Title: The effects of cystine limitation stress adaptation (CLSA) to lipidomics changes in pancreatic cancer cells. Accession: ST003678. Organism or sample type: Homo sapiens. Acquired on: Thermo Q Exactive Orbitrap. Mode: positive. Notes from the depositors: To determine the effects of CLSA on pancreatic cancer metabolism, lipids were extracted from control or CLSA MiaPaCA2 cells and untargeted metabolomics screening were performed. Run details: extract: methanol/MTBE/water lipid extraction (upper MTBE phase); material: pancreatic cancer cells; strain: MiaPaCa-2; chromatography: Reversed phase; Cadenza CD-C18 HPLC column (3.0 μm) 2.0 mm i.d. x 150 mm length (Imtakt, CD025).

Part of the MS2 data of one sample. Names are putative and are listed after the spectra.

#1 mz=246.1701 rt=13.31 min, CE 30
WEAK [0-5%]: 123.1171 [C9H15+] | MEDIUM [5-25%]: 74.0971 / 99.0810 [C6H11O+] / 101.0602 [C5H9O2+] / 102.1283 / 111.0445 [C6H7O2+] / 113.0599 [C6H9O2+] / 123.0807 [C8H11O+] / 127.0756 [C7H11O2+] / 141.0909 [C8H13O2+] / 147.1169 [C11H15+ loss of CH9NO4] / 151.0754 [C9H11O2+ loss of C3H13NO2] / 151.1118 [C10H15O+ loss of C2H9NO3] / 165.1276 [C11H17O+ loss of CH7NO3] / 183.1381 [C11H19O2+ loss of CH5NO2] / 187.0965 [C9H15O4+ loss of C3H9N] / 193.1224 [C12H17O2+ loss of 2 H2O + NH3] / 211.1328 [C12H19O3+ loss of H2O + NH3] / 229.1072 | STRONG [25-100%]: 60.0816 / 109.0652 [C7H9O+] / 169.0860 [C9H13O3+ loss of C3H11NO]
#2 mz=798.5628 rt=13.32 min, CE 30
WEAK [0-5%]: 60.0816 / 102.1282 | MEDIUM [5-25%]: 86.0971 [C5H12N+] | STRONG [25-100%]: 184.0734 [C5H15NO4P+]
#3 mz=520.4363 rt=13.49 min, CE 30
WEAK [0-5%]: 59.0612 / 99.0445 | MEDIUM [5-25%]: 60.0816 [C3H10N+] / 74.0971 [C4H12N+] / 85.1018 [C6H13+] | STRONG [25-100%]: 88.1127 [C5H14N+] / 102.1282 [C6H16N+]
#4 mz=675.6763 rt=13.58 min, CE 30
MEDIUM [5-25%]: 100.0761 [C5H10NO+] / 125.0963 [C8H13O+] / 128.1071 [C7H14NO+] / 163.1481 [C12H19+] | STRONG [25-100%]: 57.0707 [C4H9+] / 69.0706 [C5H9+] / 71.0863 [C5H11+] / 81.0705 [C6H9+] / 83.0862 [C6H11+] / 85.1018 [C6H13+] / 95.0861 [C7H11+] / 97.1017 [C7H13+] / 109.1015 [C8H13+] / 111.1172 [C8H15+] / 114.0917 [C6H12NO+] / 121.1014 [C9H13+] / 123.1170 [C9H15+] / 135.1169 [C10H15+] / 149.1326 [C11H17+] / 303.3046 [C22H39+] / 321.3152 [C22H41O+] / 338.3416 [C22H44NO+]
#5 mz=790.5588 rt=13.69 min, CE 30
WEAK [0-5%]: 102.1282 | MEDIUM [5-25%]: 86.0970 [C5H12N+] | STRONG [25-100%]: 184.0734 [C5H15NO4P+]
#6 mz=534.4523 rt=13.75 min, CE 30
MEDIUM [5-25%]: 60.0816 [C3H10N+] / 74.0971 [C4H12N+] / 85.1018 [C6H13+] / 88.1126 [C5H14N+] | STRONG [25-100%]: 102.1282 [C6H16N+]
#7 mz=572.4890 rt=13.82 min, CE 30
WEAK [0-5%]: 60.0816 / 74.0971 | MEDIUM [5-25%]: 85.1019 [C6H13+] / 88.1127 | STRONG [25-100%]: 102.1282
#8 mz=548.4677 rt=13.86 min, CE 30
WEAK [0-5%]: 97.0654 | MEDIUM [5-25%]: 60.0816 / 68.9015 / 74.0971 / 85.1018 [C6H13+] / 88.1127 | STRONG [25-100%]: 102.1282
#9 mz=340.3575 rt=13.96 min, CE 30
MEDIUM [5-25%]: 102.1282 [C6H16N+] | STRONG [25-100%]: 284.2947 [C18H38NO+ loss of C4H8] / 340.3574 [C22H46NO+ (precursor)]
#10 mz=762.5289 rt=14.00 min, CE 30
MEDIUM [5-25%]: 86.0970 [C5H12N+] | STRONG [25-100%]: 184.0734 [C5H15NO4P+]
#11 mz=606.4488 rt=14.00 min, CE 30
WEAK [0-5%]: 85.1017 / 125.0001 / 588.4396 [C32H63NO6P+ loss of H2O] / 606.4489 [C32H65NO7P+ (precursor)] | MEDIUM [5-25%]: 60.0816 [C3H10N+] / 74.0971 [C4H12N+] / 86.0970 [C5H12N+] / 88.1126 [C5H14N+] / 102.1282 [C6H16N+] | STRONG [25-100%]: 104.1074 [C5H14NO+] / 184.0734 [C5H15NO4P+]
#12 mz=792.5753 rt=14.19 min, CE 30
MEDIUM [5-25%]: 86.0970 [C5H12N+] | STRONG [25-100%]: 184.0734 [C5H15NO4P+]
#13 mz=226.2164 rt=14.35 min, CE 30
WEAK [0-5%]: 69.0705 [C5H9+] / 71.0862 / 83.0861 [C6H11+] / 95.0861 / 112.1125 [C7H14N+] / 121.1014 / 122.0967 [C8H12N+] / 123.1172 [C9H15+] / 137.1326 [C10H17+ loss of C4H11NO] / 139.1230 / 141.1273 [C9H17O+ loss of C5H11N] / 155.1543 / 168.1747 [C11H22N+ loss of C3H6O] / 184.1696 [C11H22NO+ loss of C3H6] | MEDIUM [5-25%]: 90.9772 / 100.1125 [C6H14N+] / 126.1279 [C8H16N+] / 127.1231 / 169.1700 | STRONG [25-100%]: 72.0815 [C4H10N+] / 86.0970 [C5H12N+] / 226.2166 [C14H28NO+ (precursor)]
#14 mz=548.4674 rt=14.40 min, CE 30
WEAK [0-5%]: 60.0816 / 74.0971 / 88.1126 | MEDIUM [5-25%]: 85.1018 [C6H13+] | STRONG [25-100%]: 102.1282
#15 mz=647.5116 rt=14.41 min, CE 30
MEDIUM [5-25%]: 86.0970 [C5H12N+] | STRONG [25-100%]: 184.0733 [C5H15NO4P+]
#16 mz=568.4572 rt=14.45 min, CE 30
WEAK [0-5%]: 62.0609 [C2H8NO+] / 68.8791 / 68.8812 / 74.0972 [C4H12N+] / 84.0814 / 88.1126 / 328.3209 | MEDIUM [5-25%]: 60.0816 [C3H10N+] / 81.0706 [C6H9+] / 102.0918 [C5H12NO+] / 102.1282 [C6H16N+] / 311.2945 [C20H39O2+] / 394.3676 [C25H48NO2+] / 568.4583 [C33H62NO6+ (precursor)] | STRONG [25-100%]: 123.1171 [C9H15+] / 368.3524 [C23H46NO2+]
#17 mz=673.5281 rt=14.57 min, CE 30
MEDIUM [5-25%]: 86.0970 [C5H12N+] | STRONG [25-100%]: 184.0734 [C5H15NO4P+]
#18 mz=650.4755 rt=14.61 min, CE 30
WEAK [0-5%]: 60.0816 / 74.0972 / 88.1127 | MEDIUM [5-25%]: 86.0970 [C5H12N+] / 102.1282 [C6H16N+] | STRONG [25-100%]: 184.0734 [C5H15NO4P+]
#19 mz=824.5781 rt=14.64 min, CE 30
WEAK [0-5%]: 60.0816 / 102.1281 / 125.0001 | MEDIUM [5-25%]: 86.0970 [C5H12N+] | STRONG [25-100%]: 184.0734 [C5H15NO4P+]
#20 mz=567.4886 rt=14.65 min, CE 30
WEAK [0-5%]: 59.0612 [C2H7N2+] / 74.0971 / 242.1175 / 354.2426 | MEDIUM [5-25%]: 85.1018 [C6H13+] | STRONG [25-100%]: 102.1282 [C6H16N+]

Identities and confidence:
1 (246.1701): Ion formula C12H24NO4+; adduct and structure open.
2 (798.5628): [M+H]+ of PC 36:4;O, C44H80NO9P. Confidence 0.98.
3 (520.4363): Level 4: C32H58NO4+.
4 (675.6763): Ion formula C44H87N2O2+; adduct and structure open. Confidence 0.99.
5 (790.5588): C42H81NO10P+; most likely C42H80NO10P as [M+H]+. No structure assigned. Confidence 0.94.
6 (534.4523): Precursor ion composition C33H60NO4+; no structure assigned.
7 (572.4890): Precursor ion composition C33H66NO6+; no structure assigned.
8 (548.4677): Precursor ion composition C34H62NO4+; no structure assigned.
9 (340.3575): Ion formula C22H46NO+; adduct and structure open. Confidence 0.98.
10 (762.5289): C40H77NO10P+; most likely C40H76NO10P as [M+H]+. No structure assigned. Confidence 0.96.
11 (606.4488): lysophosphatidylcholine; LPC 24:1; C32H64NO7P; [M+H]+.
12 (792.5753): [M+H]+ of PC 34:1;O2, C42H82NO10P. Confidence 0.92.
13 (226.2164): Ion formula C14H28NO+; adduct and structure open.
14 (548.4674): The ion is best explained as C34H62NO4+.
15 (647.5116): [M+H]+ of SM 30:1;O2, C35H71N2O6P (rule-based lipid annotation).
16 (568.4572): Ion formula C33H62NO6+; adduct and structure open. Confidence 0.99.
17 (673.5281): sphingomyelin; SM 32:2;O2; C37H73N2O6P; [M+H]+.
18 (650.4755): [M+H]+ of PC 26:0, C34H68NO8P (rule-based lipid annotation).
19 (824.5781): [M+H]+ of PC 38:5;O, C46H82NO9P.
20 (567.4886): Ion C37H63N2O2+; neutral C37H62N2O2, RDBE 8; structure open.
